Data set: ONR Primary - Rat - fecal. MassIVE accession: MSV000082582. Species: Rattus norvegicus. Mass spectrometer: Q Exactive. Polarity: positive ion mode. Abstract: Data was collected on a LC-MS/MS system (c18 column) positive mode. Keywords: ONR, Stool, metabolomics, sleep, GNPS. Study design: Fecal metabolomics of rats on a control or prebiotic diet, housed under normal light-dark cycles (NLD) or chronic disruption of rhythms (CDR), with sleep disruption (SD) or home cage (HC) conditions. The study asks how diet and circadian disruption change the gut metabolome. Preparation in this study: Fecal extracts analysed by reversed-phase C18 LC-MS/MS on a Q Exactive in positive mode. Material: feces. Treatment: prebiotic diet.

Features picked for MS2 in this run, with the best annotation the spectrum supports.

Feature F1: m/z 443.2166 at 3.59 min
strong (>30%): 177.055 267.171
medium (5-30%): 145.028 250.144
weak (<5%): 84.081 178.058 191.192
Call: Composition C24H31N2O6+; not identified further.
Annotated peaks: 145.028 = C9H5O2+; 177.055 = C10H9O3+; 250.144 = C14H20NO3+; 267.171 = C14H23N2O3+

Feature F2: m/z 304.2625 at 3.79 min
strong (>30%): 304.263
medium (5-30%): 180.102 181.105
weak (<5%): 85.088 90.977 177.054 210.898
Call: No annotation.

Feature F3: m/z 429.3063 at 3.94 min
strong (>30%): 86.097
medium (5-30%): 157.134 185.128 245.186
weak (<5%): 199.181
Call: Likely formula C21H40N4O5 ([M+H]+, ion C21H41N4O5+).
Chance of each structure for C21H40N4O5 [M+H]+: CC(C)CC(NC(=O)C(CC(C)C)NC(=O)C(CC(C)C)NC(=O)C(C)N)C(=O)O (in silico) 9%; CCC(C)C(NC(=O)C(CC(C)C)NC(=O)C(CC(C)C)NC(=O)C(C)N)C(=O)O (in silico) 3%; none of these 88%
Annotated peaks: 86.097 = C5H12N+; 157.134 = C8H17N2O+; 185.128 = C9H17N2O2+; 245.186 = C12H25N2O3+

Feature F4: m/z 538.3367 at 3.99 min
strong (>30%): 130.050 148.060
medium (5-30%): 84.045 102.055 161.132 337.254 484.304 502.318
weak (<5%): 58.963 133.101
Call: Likely formula C29H47NO8 ([M+H]+, ion C29H48NO8+). Likely class: Steroids and steroid derivatives.
Annotated peaks: 84.045 = C4H6NO+; 102.055 = C4H8NO2+; 130.050 = C5H8NO3+; 133.101 = C10H13+; 148.060 = C5H10NO4+; 161.132 = C12H17+; 502.318 = C29H44NO6+

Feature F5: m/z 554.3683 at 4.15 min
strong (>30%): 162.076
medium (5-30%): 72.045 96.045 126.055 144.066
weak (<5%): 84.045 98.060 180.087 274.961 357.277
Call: Likely formula C30H51NO8 ([M+H]+, ion C30H52NO8+).
Annotated peaks: 72.045 = C3H6NO+; 96.045 = C5H6NO+; 98.060 = C5H8NO+; 126.055 = C6H8NO2+; 144.066 = C6H10NO3+; 162.076 = C6H12NO4+

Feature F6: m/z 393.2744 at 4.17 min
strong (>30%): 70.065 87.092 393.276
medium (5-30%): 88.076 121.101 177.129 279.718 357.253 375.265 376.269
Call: Likely formula C22H36N2O4 ([M+H]+, ion C22H37N2O4+).
Annotated peaks: 70.065 = C4H8N+; 87.092 = C4H11N2+; 88.076 = C4H10NO+; 121.101 = C9H13+; 357.253 = C22H33N2O2+; 375.265 = C22H35N2O3+; 393.276 = precursor

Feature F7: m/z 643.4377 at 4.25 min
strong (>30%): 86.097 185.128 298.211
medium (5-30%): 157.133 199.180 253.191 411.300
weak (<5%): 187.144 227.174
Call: Likely formula C31H58N6O8 ([M+H]+, ion C31H59N6O8+). Likely class: Carboxylic acids and derivatives.
Annotated peaks: 86.097 = C5H12N+; 157.133 = C8H17N2O+; 185.128 = C9H17N2O2+; 199.180 = C11H23N2O+; 253.191 = C14H25N2O2+

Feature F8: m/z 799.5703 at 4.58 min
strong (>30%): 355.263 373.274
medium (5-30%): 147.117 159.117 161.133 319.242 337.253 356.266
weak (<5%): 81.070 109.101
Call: Composition C48H79O9+; not identified further. This ion alone may not settle the call.
Annotated peaks: 81.070 = C6H9+; 109.101 = C8H13+; 147.117 = C11H15+; 159.117 = C12H15+; 161.133 = C12H17+; 319.242 = C24H31+; 337.253 = C24H33O+; 355.263 = C24H35O2+; 373.274 = C24H37O3+

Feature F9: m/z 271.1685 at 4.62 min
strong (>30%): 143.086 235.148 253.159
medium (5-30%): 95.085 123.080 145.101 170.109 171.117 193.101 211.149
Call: Composition C18H23O2+; not identified further.
Annotated peaks: 95.085 = C7H11+; 123.080 = C8H11O+; 143.086 = C11H11+; 145.101 = C11H13+; 170.109 = C13H14+•; 171.117 = C13H15+; 193.101 = C15H13+; 211.149 = C16H19+; 235.148 = C18H19+; 253.159 = C18H21O+

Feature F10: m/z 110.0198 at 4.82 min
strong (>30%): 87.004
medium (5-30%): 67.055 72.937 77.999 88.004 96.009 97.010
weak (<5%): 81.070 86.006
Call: No annotation.

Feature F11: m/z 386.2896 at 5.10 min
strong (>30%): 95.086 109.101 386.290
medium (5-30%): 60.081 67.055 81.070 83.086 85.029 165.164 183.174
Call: Composition C21H40NO5+; not identified further.
Annotated peaks: 60.081 = C3H10N+; 67.055 = C5H7+; 81.070 = C6H9+; 83.086 = C6H11+; 85.029 = C4H5O2+; 95.086 = C7H11+; 109.101 = C8H13+; 165.164 = C12H21+; 183.174 = C12H23O+; 386.290 = precursor

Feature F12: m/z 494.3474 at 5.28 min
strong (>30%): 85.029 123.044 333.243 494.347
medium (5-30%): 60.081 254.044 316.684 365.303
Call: Fragments are those of a acylcarnitine. Mass fits CAR 21:4;O2, C28H47NO6, as [M+H]+.
Annotated peaks: 60.081 = C3H10N+; 85.029 = C4H5O2+; 123.044 = C7H7O2+; 333.243 = C21H33O3+; 365.303 = C23H41O3+; 494.347 = precursor

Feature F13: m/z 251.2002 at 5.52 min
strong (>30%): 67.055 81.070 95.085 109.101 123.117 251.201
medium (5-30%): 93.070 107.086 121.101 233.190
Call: Composition C16H27O2+; not identified further. Likely class: Fatty Acyls.
Annotated peaks: 67.055 = C5H7+; 81.070 = C6H9+; 93.070 = C7H9+; 95.085 = C7H11+; 107.086 = C8H11+; 109.101 = C8H13+; 121.101 = C9H13+; 123.117 = C9H15+; 233.190 = C16H25O+; 251.201 = precursor

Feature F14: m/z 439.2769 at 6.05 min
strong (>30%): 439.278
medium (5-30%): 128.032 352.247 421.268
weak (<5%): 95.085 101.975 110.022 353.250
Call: Likely formula C21H40N2O6 ([M+Na]+, ion C21H40N2NaO6+). Likely class: Carboxylic acids and derivatives.
Chance of each structure for C21H40N2O6 [M+Na]+: CCCCCCCCCCCCCC(O)CC(=O)NCC(=O)NC(CO)C(=O)O (in silico) 7%; CC(C)CCCCCCCCCCC(O)CC(=O)NCC(=O)NC(CO)C(=O)O (in silico) 5%; none of these 88%
Annotated peaks: 95.085 = C7H11+; 110.022 = C3H5NNaO2+; 128.032 = C3H7NNaO3+; 421.268 = C21H38N2NaO5+; 439.278 = precursor

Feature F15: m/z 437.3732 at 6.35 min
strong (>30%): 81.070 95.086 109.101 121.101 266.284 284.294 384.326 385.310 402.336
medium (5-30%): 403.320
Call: Best ion formula, uncertain: C26H49N2O3+.
Annotated peaks: 81.070 = C6H9+; 95.086 = C7H11+; 109.101 = C8H13+; 121.101 = C9H13+; 266.284 = C18H36N+; 284.294 = C18H38NO+; 384.326 = C26H42NO+; 402.336 = C26H44NO2+

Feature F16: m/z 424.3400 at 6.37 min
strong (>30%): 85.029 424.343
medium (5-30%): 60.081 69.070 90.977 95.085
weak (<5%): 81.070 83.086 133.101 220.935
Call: Composition C25H46NO4+; not identified further. Likely class: Fatty Acyls.
Annotated peaks: 60.081 = C3H10N+; 69.070 = C5H9+; 85.029 = C4H5O2+; 95.085 = C7H11+; 424.343 = precursor

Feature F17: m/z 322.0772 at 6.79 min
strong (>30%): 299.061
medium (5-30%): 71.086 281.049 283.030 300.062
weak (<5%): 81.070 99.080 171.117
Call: Unknown.

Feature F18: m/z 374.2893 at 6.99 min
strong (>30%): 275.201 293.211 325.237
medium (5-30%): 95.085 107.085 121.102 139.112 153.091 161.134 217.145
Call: Likely formula C20H36O5 ([M+NH4]+, ion C20H40NO5+).
Chance of each structure for C20H36O5 [M+NH4]+: dimethyl 3-oxooctadecanedioate, COC(=O)CCCCCCCCCCCCCCC(=O)CC(=O)OC 14%; dimethyl 9-oxooctadecanedioate, COC(=O)CCCCCCCCC(=O)CCCCCCCC(=O)OC 14%; methyl 8-[3-(8-methoxy-8-oxooctyl)oxiran-2-yl]octanoate, COC(=O)CCCCCCCC1OC1CCCCCCCC(=O)OC 6%; none of these 66%
Annotated peaks: 95.085 = C7H11+; 107.085 = C8H11+; 121.102 = C9H13+; 139.112 = C9H15O+; 153.091 = C9H13O2+; 275.201 = C18H27O2+; 293.211 = C18H29O3+; 325.237 = C19H33O4+

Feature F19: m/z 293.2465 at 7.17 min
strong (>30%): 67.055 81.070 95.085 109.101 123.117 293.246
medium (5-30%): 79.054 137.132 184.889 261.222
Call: Composition C19H33O2+; not identified further. Likely class: Fatty Acyls.
Annotated peaks: 67.055 = C5H7+; 79.054 = C6H7+; 81.070 = C6H9+; 95.085 = C7H11+; 109.101 = C8H13+; 123.117 = C9H15+; 137.132 = C10H17+; 261.222 = C18H29O+; 293.246 = precursor
